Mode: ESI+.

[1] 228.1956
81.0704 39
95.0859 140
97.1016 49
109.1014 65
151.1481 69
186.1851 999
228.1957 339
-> Likely formula C13H25NO2 ([M+H]+, ion C13H26NO2+). Eluted at 9.9 min.
Peak formulas, by exact mass: 95.0859: C7H11+; 97.1016: C7H13+; 109.1014: C8H13+; 151.1481: C11H19+; 186.1851: C11H24NO+; 228.1957: precursor
Ranked candidates for C13H25NO2 [M+H]+: N-(9-methyl-8-oxodecyl)acetamide, CC(=O)NCCCCCCCC(=O)C(C)C 14%; N-(10-oxoundecyl)acetamide, CC(=O)CCCCCCCCCNC(C)=O 13%; CCCC(O)CC1CCCC(CC(C)=O)N1 12%; N-(8-oxoundecyl)acetamide, CCCC(=O)CCCCCCCNC(C)=O 4%; none of these 57%

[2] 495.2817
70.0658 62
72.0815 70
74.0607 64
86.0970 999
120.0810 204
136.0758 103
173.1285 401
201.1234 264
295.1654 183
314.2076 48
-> Likely formula C24H38N4O7 ([M+H]+, ion C24H39N4O7+). Class: Polypeptides. Eluted at 8.0 min.
Peak formulas, by exact mass: 70.0658: C4H8N+; 72.0815: C4H10N+; 74.0607: C3H8NO+; 86.0970: C5H12N+; 120.0810: C8H10N+; 136.0758: C8H10NO+; 173.1285: C8H17N2O2+; 201.1234: C9H17N2O3+; 295.1654: C15H23N2O4+; 314.2076: C15H28N3O4+
Ranked candidates for C24H38N4O7 [M+H]+: CCC(C)C(NC(=O)C(N)CO)C(=O)NC(C(=O)NC(Cc1ccc(O)cc1)C(=O)O)C(C)CC (in silico) 6%; CCC(C)C(NC(=O)C(N)CO)C(=O)NC(CC(C)C)C(=O)NC(Cc1ccc(O)cc1)C(=O)O (in silico) 4%; none of these 90%

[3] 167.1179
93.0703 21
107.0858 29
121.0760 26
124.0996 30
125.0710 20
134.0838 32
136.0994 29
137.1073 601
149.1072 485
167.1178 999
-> The ion is C9H15N2O+. Eluted at 8.5 min.
Peak formulas, by exact mass: 107.0858: C8H11+; 121.0760: C7H9N2+; 137.1073: C8H13N2+; 149.1072: C9H13N2+; 167.1178: precursor

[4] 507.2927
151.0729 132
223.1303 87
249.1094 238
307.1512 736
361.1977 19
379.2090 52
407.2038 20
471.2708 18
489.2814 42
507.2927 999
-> Likely formula C26H44O8 ([M+Na]+, ion C26H44NaO8+). Eluted at 10.1 min.
Peak formulas, by exact mass: 151.0729: C7H12NaO2+; 223.1303: C11H20NaO3+; 249.1094: C12H18NaO4+; 307.1512: C15H24NaO5+; 379.2090: C19H32NaO6+; 489.2814: C26H42NaO7+; 507.2927: precursor

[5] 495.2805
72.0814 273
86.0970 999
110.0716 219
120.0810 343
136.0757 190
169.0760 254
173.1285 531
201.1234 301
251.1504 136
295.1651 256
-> Likely formula C24H38N4O7 ([M+H]+, ion C24H39N4O7+). Class: Polypeptides. Eluted at 8.0 min.
Peak formulas, by exact mass: 72.0814: C4H10N+; 86.0970: C5H12N+; 110.0716: C5H8N3+; 120.0810: C8H10N+; 136.0757: C8H10NO+; 169.0760: C11H9N2+; 173.1285: C8H17N2O2+; 201.1234: C9H17N2O3+; 251.1504: C12H19N4O2+; 295.1651: C15H23N2O4+
Ranked candidates for C24H38N4O7 [M+H]+: CCC(C)C(NC(=O)C(N)CO)C(=O)NC(C(=O)NC(Cc1ccc(O)cc1)C(=O)O)C(C)CC (in silico) 6%; CCC(C)C(NC(=O)C(N)CO)C(=O)NC(CC(C)C)C(=O)NC(Cc1ccc(O)cc1)C(=O)O (in silico) 4%; none of these 90%

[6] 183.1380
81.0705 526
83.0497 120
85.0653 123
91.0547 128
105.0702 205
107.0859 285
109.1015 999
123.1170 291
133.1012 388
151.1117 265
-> Level 3: related to the [M+H-H2O]+ ion of 3-hydroxy-4-decenoic acid, CCCCCC=CC(O)CC(=O)O, with +CH2 (+14.0157 Da). That gives C11H19O2+. Probably one more CH2 (methylated form or homolog); the site is not known. Eluted at 9.8 min.
Peak formulas, by exact mass: 81.0705: C6H9+; 83.0497: C5H7O+; 85.0653: C5H9O+; 91.0547: C7H7+; 105.0702: C8H9+; 107.0859: C8H11+; 109.1015: C8H13+; 123.1170: C9H15+; 133.1012: C10H13+; 151.1117: C10H15O+

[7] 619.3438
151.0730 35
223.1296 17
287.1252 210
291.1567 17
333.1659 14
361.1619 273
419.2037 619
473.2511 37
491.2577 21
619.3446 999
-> Likely formula C32H52O10 ([M+Na]+, ion C32H52NaO10+). Eluted at 10.1 min.
Peak formulas, by exact mass: 151.0730: C7H12NaO2+; 287.1252: C15H20NaO4+; 361.1619: C18H26NaO6+; 419.2037: C21H32NaO7+; 473.2511: C25H38NaO7+; 619.3446: precursor

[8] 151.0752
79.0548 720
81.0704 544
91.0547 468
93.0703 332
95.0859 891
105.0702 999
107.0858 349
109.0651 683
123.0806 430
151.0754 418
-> The ion is C9H11O2+. Eluted at 9.4 min.
Peak formulas, by exact mass: 79.0548: C6H7+; 81.0704: C6H9+; 91.0547: C7H7+; 93.0703: C7H9+; 95.0859: C7H11+; 105.0702: C8H9+; 107.0858: C8H11+; 109.0651: C7H9O+; 123.0806: C8H11O+; 151.0754: precursor

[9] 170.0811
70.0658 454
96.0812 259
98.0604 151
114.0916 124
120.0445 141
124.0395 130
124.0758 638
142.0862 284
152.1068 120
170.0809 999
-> The ion is C8H12NO3+. Eluted at 8.3 min.
Peak formulas, by exact mass: 70.0658: C4H8N+; 96.0812: C6H10N+; 98.0604: C5H8NO+; 114.0916: C6H12NO+; 120.0445: C7H6NO+; 124.0395: C6H6NO2+; 124.0758: C7H10NO+; 142.0862: C7H12NO2+; 170.0809: precursor
Ranked candidates for C8H11NO3 [M+H]+: CC1OC(=O)C2CCCN2C1=O 13%; none of these 87%

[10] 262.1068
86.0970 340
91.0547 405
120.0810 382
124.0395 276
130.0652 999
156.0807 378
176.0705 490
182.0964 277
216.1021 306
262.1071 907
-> The ion is C14H16NO4+. Eluted at 9.7 min.
Peak formulas, by exact mass: 91.0547: C7H7+; 120.0810: C8H10N+; 124.0395: C6H6NO2+; 130.0652: C9H8N+; 156.0807: C11H10N+; 176.0705: C10H10NO2+; 182.0964: C13H12N+; 216.1021: C13H14NO2+; 262.1071: precursor

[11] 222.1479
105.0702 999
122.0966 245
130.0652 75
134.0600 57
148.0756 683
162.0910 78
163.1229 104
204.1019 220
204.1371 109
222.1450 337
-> The ion is C13H20NO2+. Class: Fatty Acyls. Eluted at 9.3 min.
Peak formulas, by exact mass: 105.0702: C8H9+; 122.0966: C8H12N+; 134.0600: C8H8NO+; 148.0756: C9H10NO+; 162.0910: C10H12NO+

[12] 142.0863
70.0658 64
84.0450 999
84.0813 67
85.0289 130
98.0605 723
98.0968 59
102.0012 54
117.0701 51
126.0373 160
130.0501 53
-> The ion is C7H12NO2+. Eluted at 8.2 min.
Peak formulas, by exact mass: 70.0658: C4H8N+; 84.0450: C4H6NO+; 84.0813: C5H10N+; 85.0289: C4H5O2+; 98.0605: C5H8NO+; 98.0968: C6H12N+

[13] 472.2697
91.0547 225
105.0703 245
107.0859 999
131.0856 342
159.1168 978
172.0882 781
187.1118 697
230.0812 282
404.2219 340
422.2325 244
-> The ion is C27H38NO6+. Eluted at 9.5 min.
Peak formulas, by exact mass: 91.0547: C7H7+; 105.0703: C8H9+; 107.0859: C8H11+; 131.0856: C10H11+; 159.1168: C12H15+; 172.0882: C12H12O+•; 187.1118: C13H15O+; 230.0812: C13H12NO3+; 404.2219: C26H30NO3+; 422.2325: C26H32NO4+

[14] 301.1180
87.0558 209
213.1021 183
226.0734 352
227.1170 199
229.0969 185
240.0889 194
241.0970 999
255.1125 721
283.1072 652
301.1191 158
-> Likely formula C16H16N2O4 ([M+H]+, ion C16H17N2O4+). Eluted at 8.8 min.
Peak formulas, by exact mass: 87.0558: C3H7N2O+; 213.1021: C13H13N2O+; 226.0734: C13H10N2O2+•; 229.0969: C13H13N2O2+; 240.0889: C14H12N2O2+•; 241.0970: C14H13N2O2+; 255.1125: C15H15N2O2+; 283.1072: C16H15N2O3+; 301.1191: precursor
Ranked candidates for C16H16N2O4 [M+H]+: C=CC1=C(C)C(=CC2=NC(=O)C(CCC(=O)O)=C2C)NC1=O 15%; none of these 85%

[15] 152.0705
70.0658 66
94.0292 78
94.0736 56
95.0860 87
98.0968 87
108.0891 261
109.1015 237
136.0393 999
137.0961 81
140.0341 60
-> The ion is C8H10NO2+. Eluted at 8.8 min.
Peak formulas, by exact mass: 70.0658: C4H8N+; 94.0292: C5H4NO+; 136.0393: C7H6NO2+

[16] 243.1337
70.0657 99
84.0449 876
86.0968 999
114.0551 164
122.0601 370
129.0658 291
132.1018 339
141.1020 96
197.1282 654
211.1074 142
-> The ion is C11H19N2O4+. Class: Carboxylic acids and derivatives. Eluted at 8.5 min.
Peak formulas, by exact mass: 70.0657: C4H8N+; 84.0449: C4H6NO+; 86.0968: C5H12N+; 114.0551: C5H8NO2+; 122.0601: C7H8NO+; 129.0658: C5H9N2O2+; 132.1018: C6H14NO2+; 141.1020: C7H13N2O+; 197.1282: C10H17N2O2+; 211.1074: C10H15N2O3+

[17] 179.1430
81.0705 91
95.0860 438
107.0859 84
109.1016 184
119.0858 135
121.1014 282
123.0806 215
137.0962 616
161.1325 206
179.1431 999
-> The ion is C12H19O+. Eluted at 9.5 min.
Peak formulas, by exact mass: 81.0705: C6H9+; 95.0860: C7H11+; 107.0859: C8H11+; 109.1016: C8H13+; 119.0858: C9H11+; 121.1014: C9H13+; 123.0806: C8H11O+; 137.0962: C9H13O+; 161.1325: C12H17+; 179.1431: precursor

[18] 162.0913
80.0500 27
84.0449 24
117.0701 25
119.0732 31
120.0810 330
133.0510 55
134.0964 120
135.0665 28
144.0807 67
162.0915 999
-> The ion is C10H12NO+. Eluted at 8.9 min.
Peak formulas, by exact mass: 80.0500: C5H6N+; 84.0449: C4H6NO+; 117.0701: C9H9+; 120.0810: C8H10N+; 134.0964: C9H12N+; 144.0807: C10H10N+; 162.0915: precursor

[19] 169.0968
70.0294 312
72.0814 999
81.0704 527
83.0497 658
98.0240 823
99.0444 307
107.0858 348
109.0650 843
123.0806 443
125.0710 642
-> The ion is C8H13N2O2+. Eluted at 8.3 min.
Peak formulas, by exact mass: 70.0294: C3H4NO+; 72.0814: C4H10N+; 81.0704: C6H9+; 83.0497: C5H7O+; 98.0240: C4H4NO2+; 99.0444: C5H7O2+; 109.0650: C7H9O+; 125.0710: C6H9N2O+

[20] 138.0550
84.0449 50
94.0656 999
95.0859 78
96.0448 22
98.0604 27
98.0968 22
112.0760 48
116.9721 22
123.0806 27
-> The ion is C7H8NO2+. Eluted at 9.3 min.
Peak formulas, by exact mass: 84.0449: C4H6NO+; 94.0656: C6H8N+

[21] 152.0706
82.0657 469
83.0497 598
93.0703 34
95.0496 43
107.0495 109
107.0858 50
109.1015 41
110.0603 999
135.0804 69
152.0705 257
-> The ion is C8H10NO2+. Eluted at 8.7 min.
Peak formulas, by exact mass: 82.0657: C5H8N+; 83.0497: C5H7O+; 95.0496: C6H7O+; 107.0495: C7H7O+; 110.0603: C6H8NO+; 152.0705: precursor

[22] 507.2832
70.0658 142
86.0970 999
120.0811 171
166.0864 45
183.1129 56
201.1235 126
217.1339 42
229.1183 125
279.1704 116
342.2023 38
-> Likely formula C25H38N4O7 ([M+H]+, ion C25H39N4O7+). Class: Polypeptides. Eluted at 8.6 min.
Peak formulas, by exact mass: 70.0658: C4H8N+; 86.0970: C5H12N+; 120.0811: C8H10N+; 166.0864: C9H12NO2+; 183.1129: C9H15N2O2+; 201.1235: C9H17N2O3+; 217.1339: C13H17N2O+; 229.1183: C10H17N2O4+; 279.1704: C15H23N2O3+

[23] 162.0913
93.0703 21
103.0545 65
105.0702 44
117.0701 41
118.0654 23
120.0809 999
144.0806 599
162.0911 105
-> The ion is C10H12NO+. May be an in-source fragment. Eluted at 9.3 min.
Peak formulas, by exact mass: 103.0545: C8H7+; 105.0702: C8H9+; 117.0701: C9H9+; 120.0809: C8H10N+; 144.0806: C10H10N+; 162.0911: precursor

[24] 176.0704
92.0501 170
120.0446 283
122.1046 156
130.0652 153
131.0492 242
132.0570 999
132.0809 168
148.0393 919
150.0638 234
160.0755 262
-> The ion is C10H10NO2+. Eluted at 9.4 min.
Peak formulas, by exact mass: 92.0501: C6H6N+; 120.0446: C7H6NO+; 130.0652: C9H8N+; 131.0492: C9H7O+; 132.0570: C9H8O+•; 132.0809: C9H10N+; 148.0393: C8H6NO2+

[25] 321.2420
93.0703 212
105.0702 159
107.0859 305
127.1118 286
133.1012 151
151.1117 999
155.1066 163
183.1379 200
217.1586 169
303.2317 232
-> Likely formula C20H32O3 ([M+H]+, ion C20H33O3+). Eluted at 9.2 min.
Peak formulas, by exact mass: 93.0703: C7H9+; 105.0702: C8H9+; 107.0859: C8H11+; 127.1118: C8H15O+; 133.1012: C10H13+; 151.1117: C10H15O+; 155.1066: C9H15O2+; 183.1379: C11H19O2+; 217.1586: C15H21O+; 303.2317: C20H31O2+

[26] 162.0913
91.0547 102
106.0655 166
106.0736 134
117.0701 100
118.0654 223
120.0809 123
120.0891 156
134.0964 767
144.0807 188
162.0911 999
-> The ion is C10H12NO+. Eluted at 10.1 min.
Peak formulas, by exact mass: 91.0547: C7H7+; 106.0655: C7H8N+; 117.0701: C9H9+; 118.0654: C8H8N+; 120.0809: C8H10N+; 134.0964: C9H12N+; 144.0807: C10H10N+; 162.0911: precursor

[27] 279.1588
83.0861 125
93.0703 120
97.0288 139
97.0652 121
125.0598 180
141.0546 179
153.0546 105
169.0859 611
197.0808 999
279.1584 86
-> The ion is C16H23O4+. Eluted at 9.4 min.
Peak formulas, by exact mass: 83.0861: C6H11+; 93.0703: C7H9+; 97.0288: C5H5O2+; 97.0652: C6H9O+; 125.0598: C7H9O2+; 141.0546: C7H9O3+; 153.0546: C8H9O3+; 169.0859: C9H13O3+; 197.0808: C10H13O4+; 279.1584: precursor

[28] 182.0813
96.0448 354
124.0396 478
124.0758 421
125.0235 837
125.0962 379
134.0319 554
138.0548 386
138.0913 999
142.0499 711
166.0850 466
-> The ion is C9H12NO3+. Eluted at 8.2 min.
Peak formulas, by exact mass: 96.0448: C5H6NO+; 124.0396: C6H6NO2+; 124.0758: C7H10NO+; 125.0235: C6H5O3+; 138.0548: C7H8NO2+; 138.0913: C8H12NO+; 142.0499: C6H8NO3+

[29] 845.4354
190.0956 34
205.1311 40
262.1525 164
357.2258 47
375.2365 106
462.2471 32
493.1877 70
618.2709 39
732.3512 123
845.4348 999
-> Unknown. Eluted at 9.0 min.

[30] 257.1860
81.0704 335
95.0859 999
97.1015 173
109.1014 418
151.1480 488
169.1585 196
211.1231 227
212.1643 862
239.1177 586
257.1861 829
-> Likely formula C13H24N2O3 ([M+H]+, ion C13H25N2O3+). Class: Carboxylic acids and derivatives. Eluted at 9.8 min.
Peak formulas, by exact mass: 81.0704: C6H9+; 95.0859: C7H11+; 97.1015: C7H13+; 109.1014: C8H13+; 151.1480: C11H19+; 169.1585: C11H21O+; 212.1643: C12H22NO2+; 257.1861: precursor

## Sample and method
Species: Streptomyces scabies
Mass spectrometer: Q Exactive
Study design: Streptomyces species, including clavulanic acid producers, were grown on solid media and extracted with methanol (M) or PBS. Extracts were compared by untargeted LC-MS/MS to link metabolites to biosynthetic gene clusters. Runs include overexpression and knockout strains versus wild type, several media, environmental samples, media controls and blanks.
Extract: methanol
Medium: MYM
Genotype: knockout
Study: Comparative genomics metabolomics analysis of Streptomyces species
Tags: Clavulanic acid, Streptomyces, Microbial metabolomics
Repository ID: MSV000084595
